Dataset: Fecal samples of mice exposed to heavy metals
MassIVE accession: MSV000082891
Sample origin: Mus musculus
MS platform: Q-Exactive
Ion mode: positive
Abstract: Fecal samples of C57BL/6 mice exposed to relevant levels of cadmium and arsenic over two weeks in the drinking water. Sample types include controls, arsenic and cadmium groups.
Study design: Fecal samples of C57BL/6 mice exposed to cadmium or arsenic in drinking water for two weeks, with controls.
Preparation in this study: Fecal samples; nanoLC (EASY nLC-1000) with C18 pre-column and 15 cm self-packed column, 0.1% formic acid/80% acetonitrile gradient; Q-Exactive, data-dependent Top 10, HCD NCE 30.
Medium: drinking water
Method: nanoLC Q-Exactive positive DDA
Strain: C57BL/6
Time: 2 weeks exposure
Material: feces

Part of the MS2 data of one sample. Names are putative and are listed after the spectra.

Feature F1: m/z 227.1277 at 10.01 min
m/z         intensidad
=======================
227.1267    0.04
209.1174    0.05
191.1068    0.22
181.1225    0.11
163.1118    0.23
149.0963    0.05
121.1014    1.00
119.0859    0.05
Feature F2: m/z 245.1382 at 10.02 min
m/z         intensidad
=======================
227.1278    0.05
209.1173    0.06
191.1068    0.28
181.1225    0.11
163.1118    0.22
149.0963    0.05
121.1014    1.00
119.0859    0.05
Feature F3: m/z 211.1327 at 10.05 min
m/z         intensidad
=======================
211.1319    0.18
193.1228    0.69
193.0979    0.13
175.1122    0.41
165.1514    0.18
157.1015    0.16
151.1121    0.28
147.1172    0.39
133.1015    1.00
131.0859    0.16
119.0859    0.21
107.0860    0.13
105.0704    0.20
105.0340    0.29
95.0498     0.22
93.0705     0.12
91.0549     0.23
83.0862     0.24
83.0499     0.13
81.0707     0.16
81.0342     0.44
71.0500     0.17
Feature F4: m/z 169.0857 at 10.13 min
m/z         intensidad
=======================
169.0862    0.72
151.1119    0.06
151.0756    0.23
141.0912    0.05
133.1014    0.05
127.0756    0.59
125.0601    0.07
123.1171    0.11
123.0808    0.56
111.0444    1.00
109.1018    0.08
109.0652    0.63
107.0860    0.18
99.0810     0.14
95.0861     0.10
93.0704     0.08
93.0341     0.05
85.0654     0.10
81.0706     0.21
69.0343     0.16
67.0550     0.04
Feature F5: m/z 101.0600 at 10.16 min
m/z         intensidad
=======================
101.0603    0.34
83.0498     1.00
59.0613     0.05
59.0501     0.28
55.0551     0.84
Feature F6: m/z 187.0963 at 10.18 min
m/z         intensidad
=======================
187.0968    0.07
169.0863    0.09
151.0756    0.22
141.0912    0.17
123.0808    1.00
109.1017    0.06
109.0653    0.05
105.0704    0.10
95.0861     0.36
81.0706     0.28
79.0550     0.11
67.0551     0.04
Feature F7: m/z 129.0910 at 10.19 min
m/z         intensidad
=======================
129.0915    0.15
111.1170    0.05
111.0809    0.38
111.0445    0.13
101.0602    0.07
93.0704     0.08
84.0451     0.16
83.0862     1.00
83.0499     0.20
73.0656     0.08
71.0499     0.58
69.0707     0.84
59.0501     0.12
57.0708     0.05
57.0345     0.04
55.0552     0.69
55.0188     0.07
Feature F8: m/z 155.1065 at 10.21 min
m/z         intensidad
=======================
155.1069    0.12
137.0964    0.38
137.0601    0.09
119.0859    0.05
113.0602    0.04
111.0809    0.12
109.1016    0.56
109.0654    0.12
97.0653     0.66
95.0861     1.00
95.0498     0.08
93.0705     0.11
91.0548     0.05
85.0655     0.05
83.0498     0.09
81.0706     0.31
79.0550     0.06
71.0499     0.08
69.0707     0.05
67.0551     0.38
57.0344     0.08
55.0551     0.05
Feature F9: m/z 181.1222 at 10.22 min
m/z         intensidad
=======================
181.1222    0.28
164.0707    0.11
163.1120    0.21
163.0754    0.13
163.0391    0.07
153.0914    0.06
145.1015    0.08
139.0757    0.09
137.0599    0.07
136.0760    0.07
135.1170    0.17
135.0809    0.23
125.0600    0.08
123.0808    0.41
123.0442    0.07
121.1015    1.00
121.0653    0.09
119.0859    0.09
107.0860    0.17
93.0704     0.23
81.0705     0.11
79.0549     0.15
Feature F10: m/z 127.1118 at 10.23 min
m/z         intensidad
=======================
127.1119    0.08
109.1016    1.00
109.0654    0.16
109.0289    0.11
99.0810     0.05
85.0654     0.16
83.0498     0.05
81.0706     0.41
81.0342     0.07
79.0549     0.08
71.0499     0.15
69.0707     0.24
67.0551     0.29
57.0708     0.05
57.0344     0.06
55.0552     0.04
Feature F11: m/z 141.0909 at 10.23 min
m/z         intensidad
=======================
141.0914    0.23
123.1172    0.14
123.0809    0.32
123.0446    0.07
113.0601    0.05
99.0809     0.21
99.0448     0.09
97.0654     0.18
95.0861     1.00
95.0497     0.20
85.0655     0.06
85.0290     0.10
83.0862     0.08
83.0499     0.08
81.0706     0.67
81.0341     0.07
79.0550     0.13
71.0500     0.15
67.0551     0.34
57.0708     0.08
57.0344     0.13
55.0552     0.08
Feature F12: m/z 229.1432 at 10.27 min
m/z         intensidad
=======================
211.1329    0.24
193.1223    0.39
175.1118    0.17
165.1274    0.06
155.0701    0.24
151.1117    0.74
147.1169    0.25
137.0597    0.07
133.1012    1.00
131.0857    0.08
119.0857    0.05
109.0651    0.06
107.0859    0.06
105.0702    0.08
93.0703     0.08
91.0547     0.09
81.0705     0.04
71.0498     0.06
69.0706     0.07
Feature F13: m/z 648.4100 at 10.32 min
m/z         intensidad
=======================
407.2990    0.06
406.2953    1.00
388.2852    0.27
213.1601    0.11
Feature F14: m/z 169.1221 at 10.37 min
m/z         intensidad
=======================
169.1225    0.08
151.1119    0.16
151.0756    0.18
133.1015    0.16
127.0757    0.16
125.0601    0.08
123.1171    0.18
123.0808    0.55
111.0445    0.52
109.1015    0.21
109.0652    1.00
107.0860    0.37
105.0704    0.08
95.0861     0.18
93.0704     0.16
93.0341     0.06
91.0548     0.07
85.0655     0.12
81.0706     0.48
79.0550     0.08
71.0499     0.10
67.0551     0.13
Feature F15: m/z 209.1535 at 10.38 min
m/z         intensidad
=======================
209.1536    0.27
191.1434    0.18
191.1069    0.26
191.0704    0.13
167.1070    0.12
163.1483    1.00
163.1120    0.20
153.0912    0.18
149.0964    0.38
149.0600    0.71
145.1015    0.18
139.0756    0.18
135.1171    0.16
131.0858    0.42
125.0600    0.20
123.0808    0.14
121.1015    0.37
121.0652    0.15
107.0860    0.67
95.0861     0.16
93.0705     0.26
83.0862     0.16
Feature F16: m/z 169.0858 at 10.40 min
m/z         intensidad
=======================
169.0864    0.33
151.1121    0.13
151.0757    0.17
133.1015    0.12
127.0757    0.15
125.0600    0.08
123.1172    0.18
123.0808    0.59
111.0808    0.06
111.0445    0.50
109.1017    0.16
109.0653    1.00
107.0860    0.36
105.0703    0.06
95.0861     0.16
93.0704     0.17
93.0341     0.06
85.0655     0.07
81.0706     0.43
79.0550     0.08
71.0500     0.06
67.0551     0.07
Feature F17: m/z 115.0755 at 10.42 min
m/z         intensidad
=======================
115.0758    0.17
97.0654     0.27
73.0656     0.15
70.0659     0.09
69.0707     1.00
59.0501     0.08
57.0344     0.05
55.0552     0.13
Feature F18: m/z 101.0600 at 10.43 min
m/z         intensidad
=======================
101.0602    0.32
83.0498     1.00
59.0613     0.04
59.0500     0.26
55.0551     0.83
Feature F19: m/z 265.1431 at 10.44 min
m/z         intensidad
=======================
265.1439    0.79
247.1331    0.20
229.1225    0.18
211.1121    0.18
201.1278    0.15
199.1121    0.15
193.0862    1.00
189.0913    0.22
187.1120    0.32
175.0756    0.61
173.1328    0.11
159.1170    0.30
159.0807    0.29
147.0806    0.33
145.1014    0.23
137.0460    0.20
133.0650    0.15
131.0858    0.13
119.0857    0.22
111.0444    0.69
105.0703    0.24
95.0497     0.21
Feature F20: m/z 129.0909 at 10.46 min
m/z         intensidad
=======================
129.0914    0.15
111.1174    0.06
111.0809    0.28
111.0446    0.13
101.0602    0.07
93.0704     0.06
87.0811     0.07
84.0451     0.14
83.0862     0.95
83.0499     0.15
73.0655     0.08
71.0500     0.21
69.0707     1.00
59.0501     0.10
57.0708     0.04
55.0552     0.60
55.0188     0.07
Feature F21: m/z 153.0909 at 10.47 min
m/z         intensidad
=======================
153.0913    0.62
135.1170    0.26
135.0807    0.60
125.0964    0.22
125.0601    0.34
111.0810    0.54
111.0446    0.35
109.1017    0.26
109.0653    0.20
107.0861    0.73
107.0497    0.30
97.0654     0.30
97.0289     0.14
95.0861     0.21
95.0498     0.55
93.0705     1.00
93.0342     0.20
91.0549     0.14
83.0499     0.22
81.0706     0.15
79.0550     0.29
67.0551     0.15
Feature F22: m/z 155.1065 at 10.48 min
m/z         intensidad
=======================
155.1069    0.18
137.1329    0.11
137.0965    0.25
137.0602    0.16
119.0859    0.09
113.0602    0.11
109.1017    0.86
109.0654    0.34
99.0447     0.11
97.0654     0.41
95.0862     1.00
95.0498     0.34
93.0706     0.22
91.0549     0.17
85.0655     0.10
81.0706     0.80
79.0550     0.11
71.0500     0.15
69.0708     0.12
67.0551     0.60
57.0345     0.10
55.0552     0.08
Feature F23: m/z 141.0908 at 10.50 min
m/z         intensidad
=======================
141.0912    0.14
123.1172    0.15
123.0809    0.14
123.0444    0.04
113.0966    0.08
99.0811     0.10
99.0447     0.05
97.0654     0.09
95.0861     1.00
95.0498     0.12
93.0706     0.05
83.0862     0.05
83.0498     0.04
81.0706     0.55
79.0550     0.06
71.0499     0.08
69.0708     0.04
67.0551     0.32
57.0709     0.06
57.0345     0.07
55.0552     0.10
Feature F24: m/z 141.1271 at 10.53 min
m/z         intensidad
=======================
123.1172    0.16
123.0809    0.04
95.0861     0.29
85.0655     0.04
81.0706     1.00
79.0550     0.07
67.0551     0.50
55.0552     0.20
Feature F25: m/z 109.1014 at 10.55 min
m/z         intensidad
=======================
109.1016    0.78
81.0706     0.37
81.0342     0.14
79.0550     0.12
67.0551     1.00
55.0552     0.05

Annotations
F1 (227.1277): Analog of 2-Methyl-3-methoxy-4-phenylbutyric acid (COC(Cc1ccccc1)C(C)C(=O)O); mass difference +18.0106, +H2O. 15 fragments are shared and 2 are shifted. Ion formula C12H19O4+. Probably water added: a hydrated form, or a less dehydrated ion of the same compound; the site is not known. The link is tentative.
Peak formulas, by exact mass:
227.1267 C12H19O4+ precursor
209.1174 C12H17O3+
191.1068 C12H15O2+
181.1225 C11H17O2+
163.1118 C11H15O+
149.0963 C10H13O+
121.1014 C9H13+
119.0859 C9H11+
F2 (245.1382): C12H21O5+; most likely C12H20O5 as [M+H]+. No structure assigned. Confidence 0.99.
Peak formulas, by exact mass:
227.1278 C12H19O4+
209.1173 C12H17O3+
191.1068 C12H15O2+
181.1225 C11H17O2+
163.1118 C11H15O+
149.0963 C10H13O+
121.1014 C9H13+
119.0859 C9H11+
F3 (211.1327): The ion is C12H19O3+. Confidence 1.00.
Peak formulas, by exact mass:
211.1319 C12H19O3+ precursor
193.1228 C12H17O2+
175.1122 C12H15O+
157.1015 C12H13+
151.1121 C10H15O+
147.1172 C11H15+
133.1015 C10H13+
131.0859 C10H11+
119.0859 C9H11+
107.0860 C8H11+
105.0704 C8H9+
105.0340 C7H5O+
95.0498 C6H7O+
93.0705 C7H9+
91.0549 C7H7+
83.0862 C6H11+
83.0499 C5H7O+
81.0707 C6H9+
81.0342 C5H5O+
71.0500 C4H7O+
F4 (169.0857): The ion is C9H13O3+.
Peak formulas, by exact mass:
169.0862 C9H13O3+ precursor
151.0756 C9H11O2+
141.0912 C8H13O2+
127.0756 C7H11O2+
125.0601 C7H9O2+
123.0808 C8H11O+
111.0444 C6H7O2+
109.0652 C7H9O+
107.0860 C8H11+
99.0810 C6H11O+
95.0861 C7H11+
93.0704 C7H9+
93.0341 C6H5O+
85.0654 C5H9O+
81.0706 C6H9+
69.0343 C4H5O+
67.0550 C5H7+
F5 (101.0600): C5H9O2+; most likely C5H8O2 as [M+H]+. No structure assigned. Likely class: Lactones.
Peak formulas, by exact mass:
101.0603 C5H9O2+ precursor
83.0498 C5H7O+
59.0501 C3H7O+
55.0551 C4H7+
Ranked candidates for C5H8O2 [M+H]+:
5-valerolactone, O=C1CCCCO1: 47%
pent-2-enoic acid, CCC=CC(=O)O: 9%
4-ethyloxetan-2-one, CCC1CC(=O)O1: 5%
not listed: 39%
F6 (187.0963): C9H15O4+; most likely C9H14O4 as [M+H]+. No structure assigned. Confidence 0.93.
Peak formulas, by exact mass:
187.0968 C9H15O4+ precursor
169.0863 C9H13O3+
151.0756 C9H11O2+
141.0912 C8H13O2+
123.0808 C8H11O+
109.1017 C8H13+
109.0653 C7H9O+
105.0704 C8H9+
95.0861 C7H11+
81.0706 C6H9+
79.0550 C6H7+
67.0551 C5H7+
F7 (129.0910): C7H13O2+; most likely C7H12O2 as [M+H]+. No structure assigned. Confidence 0.91.
Peak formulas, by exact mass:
129.0915 C7H13O2+ precursor
111.0809 C7H11O+
101.0602 C5H9O2+
93.0704 C7H9+
83.0862 C6H11+
83.0499 C5H7O+
73.0656 C4H9O+
71.0499 C4H7O+
69.0707 C5H9+
59.0501 C3H7O+
57.0708 C4H9+
57.0345 C3H5O+
55.0552 C4H7+
55.0188 C3H3O+
F8 (155.1065): The ion is C9H15O2+. Confidence 1.00.
Peak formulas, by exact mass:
155.1069 C9H15O2+ precursor
137.0964 C9H13O+
119.0859 C9H11+
113.0602 C6H9O2+
111.0809 C7H11O+
109.1016 C8H13+
109.0654 C7H9O+
97.0653 C6H9O+
95.0861 C7H11+
95.0498 C6H7O+
93.0705 C7H9+
91.0548 C7H7+
85.0655 C5H9O+
83.0498 C5H7O+
81.0706 C6H9+
79.0550 C6H7+
71.0499 C4H7O+
69.0707 C5H9+
67.0551 C5H7+
57.0344 C3H5O+
55.0551 C4H7+
F9 (181.1222): The ion is C11H17O2+.
Peak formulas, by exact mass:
181.1222 C11H17O2+ precursor
163.1120 C11H15O+
153.0914 C9H13O2+
145.1015 C11H13+
139.0757 C8H11O2+
137.0599 C8H9O2+
135.1170 C10H15+
135.0809 C9H11O+
125.0600 C7H9O2+
123.0808 C8H11O+
123.0442 C7H7O2+
121.1015 C9H13+
121.0653 C8H9O+
119.0859 C9H11+
107.0860 C8H11+
93.0704 C7H9+
81.0705 C6H9+
79.0549 C6H7+
F10 (127.1118): The ion is C8H15O+. Confidence 1.00.
Peak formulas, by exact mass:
127.1119 C8H15O+ precursor
109.1016 C8H13+
99.0810 C6H11O+
85.0654 C5H9O+
83.0498 C5H7O+
81.0706 C6H9+
79.0549 C6H7+
71.0499 C4H7O+
69.0707 C5H9+
67.0551 C5H7+
57.0708 C4H9+
57.0344 C3H5O+
55.0552 C4H7+
F11 (141.0909): The ion is C8H13O2+.
Peak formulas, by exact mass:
141.0914 C8H13O2+ precursor
123.0809 C8H11O+
113.0601 C6H9O2+
99.0809 C6H11O+
99.0448 C5H7O2+
97.0654 C6H9O+
95.0861 C7H11+
95.0497 C6H7O+
85.0655 C5H9O+
85.0290 C4H5O2+
83.0862 C6H11+
83.0499 C5H7O+
81.0706 C6H9+
81.0341 C5H5O+
79.0550 C6H7+
71.0500 C4H7O+
67.0551 C5H7+
57.0708 C4H9+
57.0344 C3H5O+
55.0552 C4H7+
F12 (229.1432): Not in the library, but it fragments like 12-hydroxyjasmonic acid (O=C(O)CC1CCC(=O)C1CC=CCCO) offset by +2.0157 = +H2. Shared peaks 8, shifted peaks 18. Ion C12H21O4+, neutral C12H20O4. Treat the relationship as a lead only.
Peak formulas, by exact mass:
211.1329 C12H19O3+
193.1223 C12H17O2+
175.1118 C12H15O+
165.1274 C11H17O+
155.0701 C8H11O3+
151.1117 C10H15O+
147.1169 C11H15+
133.1012 C10H13+
131.0857 C10H11+
119.0857 C9H11+
109.0651 C7H9O+
107.0859 C8H11+
105.0702 C8H9+
93.0703 C7H9+
91.0547 C7H7+
81.0705 C6H9+
F13 (648.4100): Unknown.
F14 (169.1221): The ion is C10H17O2+.
Peak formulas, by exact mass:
169.1225 C10H17O2+ precursor
151.1119 C10H15O+
133.1015 C10H13+
127.0757 C7H11O2+
125.0601 C7H9O2+
123.1171 C9H15+
123.0808 C8H11O+
111.0445 C6H7O2+
109.1015 C8H13+
109.0652 C7H9O+
107.0860 C8H11+
105.0704 C8H9+
95.0861 C7H11+
93.0704 C7H9+
91.0548 C7H7+
85.0655 C5H9O+
81.0706 C6H9+
79.0550 C6H7+
71.0499 C4H7O+
67.0551 C5H7+
F15 (209.1535): The ion is C13H21O2+. Confidence 1.00.
Peak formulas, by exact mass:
209.1536 C13H21O2+ precursor
191.1434 C13H19O+
167.1070 C10H15O2+
163.1483 C12H19+
163.1120 C11H15O+
153.0912 C9H13O2+
149.0964 C10H13O+
145.1015 C11H13+
139.0756 C8H11O2+
135.1171 C10H15+
131.0858 C10H11+
125.0600 C7H9O2+
123.0808 C8H11O+
121.1015 C9H13+
121.0652 C8H9O+
107.0860 C8H11+
95.0861 C7H11+
93.0705 C7H9+
83.0862 C6H11+
F16 (169.0858): The ion is C9H13O3+. Confidence 1.00.
Peak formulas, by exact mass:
169.0864 C9H13O3+ precursor
151.0757 C9H11O2+
127.0757 C7H11O2+
125.0600 C7H9O2+
123.0808 C8H11O+
111.0808 C7H11O+
111.0445 C6H7O2+
109.0653 C7H9O+
107.0860 C8H11+
105.0703 C8H9+
95.0861 C7H11+
93.0704 C7H9+
93.0341 C6H5O+
85.0655 C5H9O+
81.0706 C6H9+
79.0550 C6H7+
71.0500 C4H7O+
67.0551 C5H7+
F17 (115.0755): The ion is C6H11O2+. Likely class: Lactones. Confidence 1.00.
Peak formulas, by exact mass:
115.0758 C6H11O2+ precursor
97.0654 C6H9O+
73.0656 C4H9O+
69.0707 C5H9+
59.0501 C3H7O+
57.0344 C3H5O+
55.0552 C4H7+
F18 (101.0600): C5H9O2+; most likely C5H8O2 as [M+H]+. No structure assigned. Likely class: Lactones.
Peak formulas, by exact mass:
101.0602 C5H9O2+ precursor
83.0498 C5H7O+
59.0500 C3H7O+
55.0551 C4H7+
Ranked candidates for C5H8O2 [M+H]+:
5-valerolactone, O=C1CCCCO1: 47%
pent-2-enoic acid, CCC=CC(=O)O: 9%
4-ethyloxetan-2-one, CCC1CC(=O)O1: 5%
not listed: 39%
F19 (265.1431): The ion is C15H21O4+.
Peak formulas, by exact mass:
265.1439 C15H21O4+ precursor
247.1331 C15H19O3+
229.1225 C15H17O2+
211.1121 C15H15O+
201.1278 C14H17O+
199.1121 C14H15O+
193.0862 C11H13O3+
189.0913 C12H13O2+
187.1120 C13H15O+
175.0756 C11H11O2+
173.1328 C13H17+
159.1170 C12H15+
159.0807 C11H11O+
147.0806 C10H11O+
145.1014 C11H13+
133.0650 C9H9O+
131.0858 C10H11+
119.0857 C9H11+
111.0444 C6H7O2+
105.0703 C8H9+
95.0497 C6H7O+
F20 (129.0909): C7H13O2+; most likely C7H12O2 as [M+H]+. No structure assigned.
Peak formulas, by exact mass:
129.0914 C7H13O2+ precursor
111.0809 C7H11O+
101.0602 C5H9O2+
93.0704 C7H9+
87.0811 C5H11O+
83.0862 C6H11+
83.0499 C5H7O+
73.0655 C4H9O+
71.0500 C4H7O+
69.0707 C5H9+
59.0501 C3H7O+
57.0708 C4H9+
55.0552 C4H7+
55.0188 C3H3O+
F21 (153.0909): The ion is C9H13O2+.
Peak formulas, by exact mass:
153.0913 C9H13O2+ precursor
135.0807 C9H11O+
125.0964 C8H13O+
125.0601 C7H9O2+
111.0810 C7H11O+
111.0446 C6H7O2+
109.1017 C8H13+
109.0653 C7H9O+
107.0861 C8H11+
107.0497 C7H7O+
97.0654 C6H9O+
97.0289 C5H5O2+
95.0861 C7H11+
95.0498 C6H7O+
93.0705 C7H9+
93.0342 C6H5O+
91.0549 C7H7+
83.0499 C5H7O+
81.0706 C6H9+
79.0550 C6H7+
67.0551 C5H7+
F22 (155.1065): The ion is C9H15O2+. Confidence 1.00.
Peak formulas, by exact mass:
155.1069 C9H15O2+ precursor
137.0965 C9H13O+
119.0859 C9H11+
113.0602 C6H9O2+
109.1017 C8H13+
109.0654 C7H9O+
99.0447 C5H7O2+
97.0654 C6H9O+
95.0862 C7H11+
95.0498 C6H7O+
93.0706 C7H9+
91.0549 C7H7+
85.0655 C5H9O+
81.0706 C6H9+
79.0550 C6H7+
71.0500 C4H7O+
69.0708 C5H9+
67.0551 C5H7+
57.0345 C3H5O+
55.0552 C4H7+
F23 (141.0908): C8H13O2+; most likely C8H12O2 as [M+H]+. No structure assigned. Confidence 0.81.
Peak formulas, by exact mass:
141.0912 C8H13O2+ precursor
123.0809 C8H11O+
113.0966 C7H13O+
99.0811 C6H11O+
99.0447 C5H7O2+
97.0654 C6H9O+
95.0861 C7H11+
95.0498 C6H7O+
93.0706 C7H9+
83.0862 C6H11+
83.0498 C5H7O+
81.0706 C6H9+
79.0550 C6H7+
71.0499 C4H7O+
69.0708 C5H9+
67.0551 C5H7+
57.0709 C4H9+
57.0345 C3H5O+
55.0552 C4H7+
F24 (141.1271): The ion is C9H17O+. Likely class: Organooxygen compounds.
Peak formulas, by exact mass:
123.1172 C9H15+
95.0861 C7H11+
85.0655 C5H9O+
81.0706 C6H9+
79.0550 C6H7+
67.0551 C5H7+
55.0552 C4H7+
F25 (109.1014): The ion is C8H13+.
Peak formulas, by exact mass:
109.1016 C8H13+ precursor
81.0706 C6H9+
79.0550 C6H7+
67.0551 C5H7+
55.0552 C4H7+
